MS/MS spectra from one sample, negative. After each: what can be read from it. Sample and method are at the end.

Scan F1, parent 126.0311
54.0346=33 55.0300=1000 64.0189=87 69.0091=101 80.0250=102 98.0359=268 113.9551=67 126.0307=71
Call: Composition C4H4N3O2-; not identified further. Estimated probability 1.00. Energy setting: 40.
Peak assignments: 55.0300 = C2H3N2- (loss of C2HNO2); 69.0091 = C2HN2O- (loss of C2H3NO); 80.0250 = C3H2N3- (loss of CH2O2); 98.0359 = C3H4N3O- (loss of CO); 126.0307 = precursor

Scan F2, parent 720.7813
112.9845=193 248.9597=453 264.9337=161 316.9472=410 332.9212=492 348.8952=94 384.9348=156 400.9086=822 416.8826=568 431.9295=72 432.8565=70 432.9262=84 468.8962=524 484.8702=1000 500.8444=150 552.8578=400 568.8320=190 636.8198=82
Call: Not annotated. Energy setting: 10.

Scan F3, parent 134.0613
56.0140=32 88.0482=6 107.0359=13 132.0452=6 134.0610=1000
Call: C8H8NO-; most likely C8H9NO as [M-H]-. No structure assigned. Estimated probability 0.96. Energy setting: 20.
Candidates for C8H9NO [M-H]-, with the chance of each: 0.15 N-methylbenzamide, CNC(=O)c1ccccc1; 0.12 2-Aminoacetophenone, NCC(=O)c1ccccc1; 0.07 N-benzylformamide, O=CNCc1ccccc1; 0.66 other
Peak assignments: 56.0140 = C2H2NO- (loss of C6H6); 134.0610 = precursor

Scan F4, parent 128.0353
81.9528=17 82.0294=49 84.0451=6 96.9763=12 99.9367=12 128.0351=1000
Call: Composition C5H6NO3-; not identified further. Estimated probability 1.00. Energy setting: 30.
Peak assignments: 82.0294 = C4H4NO- (loss of CH2O2); 84.0451 = C4H6NO- (loss of CO2); 128.0351 = precursor

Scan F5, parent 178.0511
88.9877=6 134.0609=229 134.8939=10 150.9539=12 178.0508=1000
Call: Composition C9H8NO3-; not identified further. Estimated probability 1.00. Energy setting: 10.
Peak assignments: 134.0609 = C8H8NO- (loss of CO2); 178.0508 = precursor

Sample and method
Organism listed for the study: Homo sapiens
Project: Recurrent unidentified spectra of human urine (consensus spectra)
